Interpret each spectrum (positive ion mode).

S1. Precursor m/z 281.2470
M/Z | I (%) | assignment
55.055 | 20.35 | C4H7+
57.070 | 85.45 | C4H9+
58.028 | 3.97 | 
64.978 | 10.73 | 
67.055 | 49.29 | C5H7+
69.070 | 37.11 | C5H9+
71.086 | 78.47 | C5H11+
77.880 | 5.03 | 
79.054 | 29.96 | C6H7+
81.070 | 100.00 | C6H9+
83.086 | 34.20 | C6H11+
91.054 | 6.87 | C7H7+
93.070 | 6.18 | C7H9+
95.086 | 52.15 | C7H11+
97.101 | 30.98 | C7H13+
105.070 | 6.93 | C8H9+
107.085 | 41.55 | C8H11+
109.101 | 38.16 | C8H13+
111.117 | 5.16 | C8H15+
119.085 | 7.48 | C9H11+
121.101 | 10.73 | C9H13+
123.117 | 32.79 | C9H15+
133.101 | 26.17 | C10H13+
141.128 | 52.93 | C9H17O+
151.112 | 5.32 | C10H15O+
161.133 | 8.21 | 
164.899 | 4.84 | 
245.226 | 8.03 | C18H29+ (2 H2O lost)
263.234 | 6.13 | 
281.246 | 8.47 | precursor
Which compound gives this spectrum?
The ion is C18H33O2+. tR 7.1 min.

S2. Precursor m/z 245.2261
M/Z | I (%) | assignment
57.070 | 6.51 | C4H9+
67.055 | 4.66 | C5H7+
81.070 | 15.17 | C6H9+
85.102 | 3.39 | C6H13+
91.054 | 23.22 | C7H7+
93.070 | 5.42 | C7H9+
95.086 | 17.40 | C7H11+
105.070 | 18.88 | C8H9+
107.085 | 4.99 | C8H11+
109.101 | 7.24 | C8H13+
117.893 | 4.46 | 
119.086 | 24.30 | C9H11+
121.101 | 15.97 | C9H13+
133.101 | 44.58 | C10H13+
135.117 | 6.49 | C10H15+
147.117 | 28.71 | C11H15+ (C7H14 lost)
149.132 | 6.29 | C11H17+ (C7H12 lost)
161.133 | 18.74 | C12H17+ (C6H12 lost)
163.148 | 6.80 | C12H19+ (C6H10 lost)
175.148 | 13.57 | C13H19+ (C5H10 lost)
189.163 | 5.53 | C14H21+ (C4H8 lost)
202.783 | 3.99 | 
245.226 | 100.00 | precursor
Best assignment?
The ion is C18H29+. tR 7.2 min.

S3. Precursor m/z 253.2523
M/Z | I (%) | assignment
55.055 | 11.37 | C4H7+
57.070 | 97.12 | C4H9+
62.952 | 1.60 | 
67.055 | 33.54 | C5H7+
69.070 | 15.05 | C5H9+
71.049 | 3.45 | 
71.086 | 100.00 | C5H11+
73.065 | 8.37 | C4H9O+
81.070 | 79.69 | C6H9+
83.086 | 17.35 | C6H11+
95.086 | 39.45 | C7H11+
96.089 | 1.98 | 
97.101 | 21.66 | C7H13+
109.101 | 32.84 | C8H13+
111.117 | 11.02 | C8H15+
123.117 | 43.92 | C9H15+
137.133 | 8.57 | C10H17+
141.127 | 87.26 | C9H17O+
142.131 | 2.65 | 
151.148 | 2.29 | 
155.085 | 2.51 | 
169.159 | 4.35 | C11H21O+ (C6H12 lost)
183.175 | 2.33 | 
184.889 | 1.92 | 
235.242 | 7.93 | C17H31+ (H2O lost)
253.253 | 37.92 | precursor
Annotation?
The ion is C17H33O+. Likely class: Fatty Acyls. tR 7.2 min.

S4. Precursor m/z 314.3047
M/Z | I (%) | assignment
69.071 | 13.28 | C5H9+
71.086 | 1.83 | 
82.897 | 1.88 | 
85.101 | 2.35 | 
85.939 | 2.08 | 
86.092 | 2.34 | 
86.096 | 17.19 | C5H12N+
104.107 | 100.00 | C5H14NO+
187.111 | 20.04 | 
269.190 | 3.86 | 
314.305 | 20.72 | precursor
Which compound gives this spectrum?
C19H40NO2+; most likely C19H39NO2 as [M+H]+. No structure assigned. tR 7.2 min.
Chance of each structure for C19H39NO2 [M+H]+: N-[(2R)-1-hydroxy-3-methylbutan-2-yl]tetradecanamide, CCCCCCCCCCCCCC(=O)NC(CO)C(C)C 16% | not listed 84%

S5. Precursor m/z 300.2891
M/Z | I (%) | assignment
55.058 | 1.45 | 
57.070 | 7.10 | C4H9+
62.060 | 100.00 | C2H8NO+
67.054 | 1.93 | C5H7+
71.086 | 4.10 | C5H11+
85.101 | 2.45 | C6H13+
87.082 | 1.82 | 
95.086 | 2.83 | C7H11+
109.101 | 8.15 | C8H13+
121.102 | 2.69 | 
123.117 | 6.26 | C9H15+
131.085 | 2.10 | 
133.101 | 8.04 | 
145.101 | 2.43 | 
173.132 | 2.02 | 
189.088 | 1.70 | 
255.211 | 11.40 | 
282.278 | 4.06 | 
283.263 | 4.21 | C18H35O2+ (NH3 lost)
300.290 | 7.31 | precursor
What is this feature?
C18H37NO2, seen as [M+H]+. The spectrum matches Palmitoylethanolamide, CCCCCCCCCCCCCCCC(=O)NCCO (MSI level 2). The spectrum does not place double bonds or branches. Class: Organic acids and derivatives / Carboximidic acids and derivatives. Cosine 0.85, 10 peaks. tR 7.2 min.

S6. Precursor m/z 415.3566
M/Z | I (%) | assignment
57.070 | 5.15 | C4H9+
64.978 | 6.61 | 
71.086 | 5.98 | C5H11+
81.070 | 12.02 | C6H9+
83.086 | 10.05 | C6H11+
93.070 | 5.25 | C7H9+
95.086 | 28.81 | C7H11+
97.065 | 11.30 | C6H9O+
97.101 | 5.94 | C7H13+
105.070 | 6.55 | C8H9+
107.086 | 7.32 | C8H11+
109.101 | 25.32 | C8H13+
111.080 | 22.49 | C7H11O+
119.086 | 28.74 | C9H11+
121.101 | 12.66 | C9H13+
123.117 | 10.96 | C9H15+
133.101 | 8.37 | C10H13+
135.117 | 11.80 | C10H15+
137.096 | 18.08 | C9H13O+
145.101 | 6.63 | C11H13+
147.117 | 20.08 | C11H15+
149.096 | 5.30 | C10H13O+
149.133 | 7.24 | C11H17+
161.133 | 5.28 | C12H17+
163.111 | 9.43 | C11H15O+
171.117 | 25.46 | C13H15+
173.132 | 7.44 | C13H17+
185.132 | 6.19 | C14H17+
205.195 | 5.39 | C15H25+
273.258 | 6.63 | C20H33+
289.251 | 11.63 | 
379.337 | 34.57 | C28H43+ (2 H2O lost)
380.342 | 6.93 | 
397.346 | 100.00 | C28H45O+ (H2O lost)
398.349 | 13.85 | 
415.360 | 14.32 | precursor
Identity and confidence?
C28H47O2+; most likely C28H46O2 as [M+H]+. No structure assigned. Likely class: Steroids and steroid derivatives. tR 7.4 min.

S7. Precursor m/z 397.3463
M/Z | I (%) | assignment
57.071 | 10.05 | C4H9+
69.070 | 12.32 | C5H9+
71.086 | 8.00 | C5H11+
81.070 | 25.20 | C6H9+
83.086 | 16.99 | C6H11+
93.070 | 10.57 | C7H9+
95.086 | 39.79 | C7H11+
97.065 | 16.36 | C6H9O+
105.070 | 9.59 | C8H9+
107.086 | 13.85 | C8H11+
109.101 | 39.38 | C8H13+
111.080 | 30.32 | C7H11O+
119.086 | 50.44 | C9H11+
121.101 | 17.07 | C9H13+
123.117 | 18.31 | C9H15+
133.101 | 20.67 | C10H13+
135.117 | 20.84 | C10H15+
137.096 | 36.91 | C9H13O+
145.102 | 13.96 | C11H13+
147.117 | 29.30 | C11H15+
149.133 | 14.27 | C11H17+
159.118 | 11.90 | C12H15+
161.133 | 11.24 | C12H17+
163.112 | 8.35 | C11H15O+
163.149 | 5.31 | C12H19+
171.117 | 34.01 | C13H15+
173.133 | 13.24 | C13H17+
201.164 | 5.33 | C15H21+
205.196 | 10.38 | C15H25+
213.165 | 10.41 | C16H21+
247.243 | 5.14 | C18H31+
267.212 | 9.05 | C20H27+
289.253 | 15.87 | C20H33O+
379.336 | 48.19 | C28H43+ (H2O lost)
380.343 | 7.98 | C28H44+•
397.347 | 100.00 | precursor
Which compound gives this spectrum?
The ion is C28H45O+. tR 7.4 min.

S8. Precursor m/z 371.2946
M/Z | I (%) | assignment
69.070 | 5.19 | C5H9+
81.070 | 38.18 | C6H9+
83.086 | 7.33 | C6H11+
93.070 | 30.81 | C7H9+
95.085 | 49.00 | C7H11+
99.044 | 8.69 | C5H7O2+
105.070 | 7.51 | C8H9+
107.086 | 37.38 | C8H11+
109.101 | 32.57 | C8H13+
119.086 | 25.90 | C9H11+
121.101 | 37.18 | C9H13+
123.116 | 22.29 | C9H15+
131.085 | 6.95 | C10H11+
133.102 | 21.73 | C10H13+
135.117 | 50.20 | C10H15+
135.930 | 5.95 | 
145.101 | 12.37 | C11H13+
147.116 | 26.93 | C11H15+
149.132 | 31.37 | C11H17+
159.117 | 29.25 | C12H15+
161.133 | 11.24 | C12H17+
163.148 | 26.27 | C12H19+
173.133 | 14.71 | C13H17+
174.911 | 7.51 | 
175.149 | 23.55 | C13H19+
177.127 | 6.44 | C12H17O+
187.148 | 25.34 | C14H19+
189.164 | 35.03 | C14H21+
191.179 | 49.15 | C14H23+
201.165 | 6.62 | C15H21+
203.180 | 28.20 | C15H23+
229.195 | 26.20 | C17H25+
257.226 | 32.71 | C19H29+
329.246 | 7.15 | 
353.285 | 8.59 | C25H37O+ (H2O lost)
371.295 | 100.00 | precursor
Identity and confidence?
The ion is C25H39O2+. tR 7.4 min.

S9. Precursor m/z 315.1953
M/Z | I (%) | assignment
68.011 | 4.80 | 
187.112 | 100.00 | C13H15O+
213.127 | 4.97 | C15H17O+
269.189 | 15.91 | 
315.195 | 54.64 | precursor
Annotation?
CC(C)c1ccc2c(c1)C(=O)CC1C(C)(C(=O)O)CCCC21C or a close isomer (C20H26O3, [M+H]+). Likely class: Prenol lipids. tR 7.4 min.
Chance of each structure for C20H26O3 [M+H]+: CC(C)c1ccc2c(c1)C(=O)CC1C(C)(C(=O)O)CCCC21C 37% | CC(C)c1ccc2c(c1)C(=O)CC1C(C)(C)CCCC21C(=O)O 6% | CC(C)c1ccc2c(c1)C(=O)CC1C(C)(OC=O)CCCC21C 5% | CC(C)c1ccc2c(c1)CC(=O)C1C(C)(C(=O)O)CCCC21C 4% | CC(C)c1ccc2c(c1)C(=O)CC1(C)C(C(=O)O)CCCC21C 4% | not listed 44%

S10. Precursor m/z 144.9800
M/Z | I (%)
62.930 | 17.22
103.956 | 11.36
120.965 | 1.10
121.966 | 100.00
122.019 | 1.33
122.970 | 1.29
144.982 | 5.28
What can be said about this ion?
No annotation. tR 7.5 min.

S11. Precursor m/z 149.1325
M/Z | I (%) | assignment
52.069 | 2.94 | 
56.942 | 3.31 | 
64.987 | 3.26 | 
69.070 | 3.64 | 
79.054 | 8.78 | C6H7+ (C5H10 lost)
81.070 | 17.74 | C6H9+ (C5H8 lost)
83.866 | 4.36 | 
91.054 | 20.85 | C7H7+ (C4H10 lost)
91.911 | 4.58 | 
93.070 | 100.00 | C7H9+ (C4H8 lost)
105.034 | 4.93 | 
105.070 | 4.80 | C8H9+ (C3H8 lost)
107.086 | 52.49 | C8H11+ (C3H6 lost)
121.028 | 7.34 | 
121.101 | 38.53 | C9H13+ (C2H4 lost)
149.132 | 42.97 | precursor
Annotation?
The ion is C11H17+. tR 7.5 min.

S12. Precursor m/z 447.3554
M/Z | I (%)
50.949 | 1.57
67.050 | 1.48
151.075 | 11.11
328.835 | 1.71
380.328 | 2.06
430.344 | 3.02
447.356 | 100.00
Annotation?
Unassigned. tR 7.5 min.

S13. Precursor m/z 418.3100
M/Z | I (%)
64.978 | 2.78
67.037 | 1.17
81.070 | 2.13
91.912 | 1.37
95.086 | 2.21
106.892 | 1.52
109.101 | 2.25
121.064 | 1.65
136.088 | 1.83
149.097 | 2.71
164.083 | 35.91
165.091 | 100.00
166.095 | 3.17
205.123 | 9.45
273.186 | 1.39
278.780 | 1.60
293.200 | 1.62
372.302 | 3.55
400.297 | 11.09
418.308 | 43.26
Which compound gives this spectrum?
Unassigned. tR 7.7 min.

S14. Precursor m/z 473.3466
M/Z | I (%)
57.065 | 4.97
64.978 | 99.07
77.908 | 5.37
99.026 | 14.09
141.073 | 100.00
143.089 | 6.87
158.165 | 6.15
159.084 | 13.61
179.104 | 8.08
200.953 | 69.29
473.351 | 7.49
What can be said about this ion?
Not annotated. tR 7.7 min.

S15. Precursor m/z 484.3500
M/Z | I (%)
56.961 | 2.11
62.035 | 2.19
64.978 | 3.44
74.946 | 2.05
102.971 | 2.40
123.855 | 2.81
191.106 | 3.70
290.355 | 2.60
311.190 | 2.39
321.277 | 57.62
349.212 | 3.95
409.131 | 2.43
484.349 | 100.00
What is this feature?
No annotation. tR 7.8 min.

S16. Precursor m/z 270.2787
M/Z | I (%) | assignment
57.071 | 24.13 | C4H9+
71.086 | 14.94 | C5H11+
96.931 | 3.86 | 
158.154 | 35.16 | C9H20NO+
261.968 | 4.81 | 
270.279 | 100.00 | precursor
Identity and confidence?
C17H36NO+; most likely C17H35NO as [M+H]+. No structure assigned. tR 7.8 min.
Chance of each structure for C17H35NO [M+H]+: N,N-bis(2-ethylhexyl)formamide, CCCCC(CC)CN(C=O)CC(CC)CCCC 28% | N,N-dioctylformamide, CCCCCCCCN(C=O)CCCCCCCC 6% | N-octylnonanamide, CCCCCCCCNC(=O)CCCCCCCC 4% | not listed 62%

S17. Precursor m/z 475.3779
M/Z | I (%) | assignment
62.970 | 3.40 | 
64.978 | 5.07 | 
67.055 | 5.48 | C5H7+
69.070 | 5.82 | C5H9+
73.944 | 3.05 | 
81.070 | 31.69 | C6H9+
95.086 | 23.10 | C7H11+
97.101 | 6.55 | C7H13+
97.919 | 3.70 | 
105.070 | 4.37 | C8H9+
107.085 | 13.39 | C8H11+
109.101 | 53.81 | C8H13+
121.101 | 14.79 | C9H13+
123.117 | 100.00 | C9H15+
133.102 | 7.42 | C10H13+
135.117 | 16.56 | C10H15+
149.133 | 29.64 | C11H17+
151.112 | 6.12 | C10H15O+
159.117 | 8.05 | C12H15+
175.148 | 7.19 | C13H19+
190.972 | 3.85 | 
255.210 | 4.39 | C19H27+
291.232 | 9.15 | C19H31O2+
363.170 | 5.33 | 
439.352 | 6.45 | 
Identity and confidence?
The ion is C30H51O4+. tR 8.0 min.

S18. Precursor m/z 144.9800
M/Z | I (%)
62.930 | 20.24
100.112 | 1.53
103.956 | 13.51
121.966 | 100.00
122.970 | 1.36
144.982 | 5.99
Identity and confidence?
No confident match or formula. tR 8.0 min.

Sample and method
Source: Rattus norvegicus
Instrument: Q Exactive
Preparation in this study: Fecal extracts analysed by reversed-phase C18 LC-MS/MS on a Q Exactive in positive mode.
Material: feces
Setting: normal light-dark cycle
Treatment: control diet
Data set: ONR Primary - Rat - fecal
Accession: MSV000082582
